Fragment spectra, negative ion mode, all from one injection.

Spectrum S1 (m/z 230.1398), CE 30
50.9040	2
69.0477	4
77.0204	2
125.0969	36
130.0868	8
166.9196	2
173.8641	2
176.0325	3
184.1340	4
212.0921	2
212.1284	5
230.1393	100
Composition C11H20NO4-; not identified further. Elutes at 385 s.
Peaks:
- 125.0969: C8H13O-
- 130.0868: C6H12NO2-
- 184.1340: C10H18NO2-
- 212.1284: C11H18NO3-
- 230.1393: C11H20NO4- precursor

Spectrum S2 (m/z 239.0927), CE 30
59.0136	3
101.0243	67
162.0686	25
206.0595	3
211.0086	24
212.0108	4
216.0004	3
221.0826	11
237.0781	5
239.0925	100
C12H15O5-; most likely C12H16O5 as [M-H]-. No structure assigned. Elutes at 373 s.
Possible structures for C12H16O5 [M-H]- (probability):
- 4-hydroxy-5-(4-hydroxy-3-methoxyphenyl)pentanoic acid, COc1cc(CC(O)CCC(=O)O)ccc1O (0.28)
- something else (0.72)
Peaks:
- 59.0136: C2H3O2-
- 101.0243: C4H5O3-
- 162.0686: C10H10O2-•
- 221.0826: C12H13O4-
- 239.0925: C12H15O5- precursor

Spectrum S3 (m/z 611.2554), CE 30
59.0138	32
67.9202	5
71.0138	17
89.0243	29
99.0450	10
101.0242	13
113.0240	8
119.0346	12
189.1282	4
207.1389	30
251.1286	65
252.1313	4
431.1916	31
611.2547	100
C26H43O16-; most likely C26H44O16 as [M-H]-. No structure assigned. Elutes at 384 s.
Peaks:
- 59.0138: C2H3O2-
- 71.0138: C3H3O2-
- 89.0243: C3H5O3-
- 99.0450: C5H7O2-
- 101.0242: C4H5O3-
- 113.0240: C5H5O3-
- 119.0346: C4H7O4-
- 189.1282: C13H17O-
- 207.1389: C13H19O2-
- 251.1286: C14H19O4-
- 431.1916: C20H31O10-
- 611.2547: C26H43O16- precursor

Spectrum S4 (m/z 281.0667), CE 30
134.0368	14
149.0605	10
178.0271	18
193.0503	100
C13H13O7-; most likely C13H14O7 as [M-H]-. No structure assigned. Likely class: Cinnamic acids and derivatives. Elutes at 374 s.
Peaks:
- 134.0368: C8H6O2-•
- 149.0605: C9H9O2-
- 178.0271: C9H6O4-•
- 193.0503: C10H9O4-

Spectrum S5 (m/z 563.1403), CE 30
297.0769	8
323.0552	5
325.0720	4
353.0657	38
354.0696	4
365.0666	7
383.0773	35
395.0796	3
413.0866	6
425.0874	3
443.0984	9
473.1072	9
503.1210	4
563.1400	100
Composition C26H27O14-; not identified further. Elutes at 367 s.
Peaks:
- 297.0769: C17H13O5-
- 323.0552: C18H11O6-
- 325.0720: C18H13O6-
- 353.0657: C19H13O7-
- 365.0666: C20H13O7-
- 383.0773: C20H15O8-
- 413.0866: C21H17O9-
- 425.0874: C22H17O9-
- 443.0984: C22H19O10-
- 473.1072: C23H21O11-
- 563.1400: C26H27O14- precursor

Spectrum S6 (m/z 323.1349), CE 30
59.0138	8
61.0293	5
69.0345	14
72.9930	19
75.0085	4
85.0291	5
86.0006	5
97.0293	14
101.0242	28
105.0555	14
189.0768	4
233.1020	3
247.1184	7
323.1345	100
Composition C13H23O9-; not identified further. Elutes at 381 s.
Peaks:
- 59.0138: C2H3O2-
- 61.0293: C2H5O2-
- 69.0345: C4H5O-
- 72.9930: C2HO3-
- 75.0085: C2H3O3-
- 85.0291: C4H5O2-
- 97.0293: C5H5O2-
- 101.0242: C4H5O3-
- 105.0555: C4H9O3-
- 189.0768: C8H13O5-
- 233.1020: C10H17O6-
- 247.1184: C11H19O6-
- 323.1345: C13H23O9- precursor

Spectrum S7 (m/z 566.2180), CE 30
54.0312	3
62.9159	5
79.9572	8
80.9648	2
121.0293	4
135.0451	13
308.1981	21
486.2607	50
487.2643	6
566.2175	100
C26H36N3O9S-; most likely C26H37N3O9S as [M-H]-. No structure assigned. Elutes at 405 s.
Peaks:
- 80.9648: HO3S-
- 121.0293: C7H5O2-
- 135.0451: C8H7O2-
- 308.1981: C16H26N3O3-
- 486.2607: C26H36N3O6-
- 566.2175: C26H36N3O9S- precursor

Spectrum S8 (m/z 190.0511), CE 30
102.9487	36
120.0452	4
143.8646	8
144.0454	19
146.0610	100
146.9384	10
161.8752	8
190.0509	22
Composition C10H8NO3-; not identified further. Elutes at 384 s.
Peaks:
- 120.0452: C7H6NO-
- 144.0454: C9H6NO-
- 146.0610: C9H8NO-
- 190.0509: C10H8NO3- precursor

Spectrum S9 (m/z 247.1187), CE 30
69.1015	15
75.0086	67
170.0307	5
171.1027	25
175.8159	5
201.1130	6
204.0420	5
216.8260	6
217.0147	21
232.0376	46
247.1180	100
Composition C11H19O6-; not identified further. Elutes at 398 s.
Peaks:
- 75.0086: C2H3O3-
- 171.1027: C9H15O3-
- 201.1130: C10H17O4-
- 247.1180: C11H19O6- precursor

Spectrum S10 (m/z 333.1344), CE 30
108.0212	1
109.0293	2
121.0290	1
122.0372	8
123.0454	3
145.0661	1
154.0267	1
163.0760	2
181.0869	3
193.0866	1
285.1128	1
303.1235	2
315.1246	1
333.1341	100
Composition C18H21O6-; not identified further. Elutes at 409 s.
Peaks:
- 109.0293: C6H5O2-
- 121.0290: C7H5O2-
- 122.0372: C7H6O2-•
- 123.0454: C7H7O2-
- 145.0661: C10H9O-
- 163.0760: C10H11O2-
- 181.0869: C10H13O3-
- 193.0866: C11H13O3-
- 285.1128: C17H17O4-
- 303.1235: C17H19O5-
- 333.1341: C18H21O6- precursor

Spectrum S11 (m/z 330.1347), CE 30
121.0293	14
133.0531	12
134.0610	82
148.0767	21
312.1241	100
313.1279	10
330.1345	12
C18H20NO5-; most likely C18H21NO5 as [M-H]-. No structure assigned. Likely class: Phenols. Elutes at 411 s.
Possible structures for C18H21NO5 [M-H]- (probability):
- COc1cc(CCC(=O)NCC(O)c2ccc(O)cc2)ccc1O (in silico) (0.20)
- something else (0.80)
Peaks:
- 121.0293: C7H5O2-
- 133.0531: C8H7NO-•
- 134.0610: C8H8NO-
- 148.0767: C9H10NO-
- 312.1241: C18H18NO4-
- 330.1345: C18H20NO5- precursor

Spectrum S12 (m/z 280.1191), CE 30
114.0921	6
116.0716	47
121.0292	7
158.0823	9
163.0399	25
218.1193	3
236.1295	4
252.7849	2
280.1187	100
Composition C14H18NO5-; not identified further. Likely class: Carboxylic acids and derivatives. Elutes at 414 s.
Peaks:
- 114.0921: C6H12NO-
- 116.0716: C5H10NO2-
- 121.0292: C7H5O2-
- 158.0823: C7H12NO3-
- 163.0399: C9H7O3-
- 218.1193: C13H16NO2-
- 236.1295: C13H18NO3-
- 280.1187: C14H18NO5- precursor

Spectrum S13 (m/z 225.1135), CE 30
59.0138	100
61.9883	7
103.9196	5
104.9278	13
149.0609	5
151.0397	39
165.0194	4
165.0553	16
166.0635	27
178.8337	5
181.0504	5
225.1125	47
C12H17O4-; most likely C12H18O4 as [M-H]-. No structure assigned. Elutes at 386 s.
Peaks:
- 59.0138: C2H3O2-
- 149.0609: C9H9O2-
- 151.0397: C8H7O3-
- 165.0553: C9H9O3-
- 166.0635: C9H10O3-•
- 181.0504: C9H9O4-
- 225.1125: C12H17O4- precursor

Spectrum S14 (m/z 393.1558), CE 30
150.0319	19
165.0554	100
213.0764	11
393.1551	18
Tentative composition C20H25O8-. Elutes at 386 s.
Peaks:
- 150.0319: C8H6O3-•
- 165.0554: C9H9O3-
- 213.0764: C10H13O5-
- 393.1551: C20H25O8- precursor

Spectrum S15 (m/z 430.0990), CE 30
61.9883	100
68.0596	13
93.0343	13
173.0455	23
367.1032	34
Formula only (level 4): ion C17H20NO12-; adduct uncertain. Elutes at 396 s.
Peaks:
- 93.0343: C6H5O-
- 173.0455: C7H9O5-

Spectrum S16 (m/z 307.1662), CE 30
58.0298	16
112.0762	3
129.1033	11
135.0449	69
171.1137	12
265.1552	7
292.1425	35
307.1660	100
Tentative composition C16H23N2O4-. Elutes at 369 s.
Possible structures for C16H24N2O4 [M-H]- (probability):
- 2,5-bis(morpholin-4-ylmethyl)benzene-1,4-diol, Oc1cc(CN2CCOCC2)c(O)cc1CN1CCOCC1 (0.10)
- COc1cc(CCC(=O)NCCCCNC(C)=O)ccc1O (in silico) (0.06)
- something else (0.84)
Peaks:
- 58.0298: C2H4NO-
- 112.0762: C6H10NO-
- 129.1033: C6H13N2O-
- 135.0449: C8H7O2-
- 171.1137: C8H15N2O2-
- 265.1552: C14H21N2O3-
- 292.1425: C15H20N2O4-•
- 307.1660: C16H23N2O4- precursor

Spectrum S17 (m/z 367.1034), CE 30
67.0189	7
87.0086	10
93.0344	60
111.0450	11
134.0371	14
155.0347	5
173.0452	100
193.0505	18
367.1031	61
Composition C17H19O9-; not identified further. Likely class: Organooxygen compounds. Co-elutes with S15, which gives this ion as a fragment: possibly formed in the source. Elutes at 393 s.
Peaks:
- 67.0189: C4H3O-
- 87.0086: C3H3O3-
- 93.0344: C6H5O-
- 111.0450: C6H7O2-
- 134.0371: C8H6O2-•
- 155.0347: C7H7O4-
- 173.0452: C7H9O5-
- 193.0505: C10H9O4-
- 367.1031: C17H19O9- precursor

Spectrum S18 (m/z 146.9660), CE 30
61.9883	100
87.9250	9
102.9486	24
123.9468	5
Unassigned. Elutes at 403 s.

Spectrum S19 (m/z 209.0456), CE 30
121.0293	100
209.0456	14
Composition C10H9O5-; not identified further. Elutes at 390 s.
Peaks:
- 121.0293: C7H5O2-
- 209.0456: C10H9O5- precursor

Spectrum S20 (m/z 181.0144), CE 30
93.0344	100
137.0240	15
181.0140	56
C8H5O5-; most likely C8H6O5 as [M-H]-. No structure assigned. Elutes at 366 s.
Possible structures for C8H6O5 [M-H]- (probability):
- 2-hydroxyisophthalic acid, O=C(O)c1cccc(C(=O)O)c1O (0.15)
- 4-Hydroxyisophthalic acid, O=C(O)c1ccc(O)c(C(=O)O)c1 (0.15)
- 5-Hydroxyisophthalic acid, O=C(O)c1cc(O)cc(C(=O)O)c1 (0.15)
- 3-Hydroxyphthalic acid, O=C(O)c1cccc(O)c1C(=O)O (0.13)
- 4-hydroxyphthalic acid, O=C(O)c1ccc(O)cc1C(=O)O (0.07)
- something else (0.35)
Peaks:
- 93.0344: C6H5O-
- 137.0240: C7H5O3-
- 181.0140: C8H5O5- precursor

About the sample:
Instrument: Thermo Scientific Q Exactive Plus
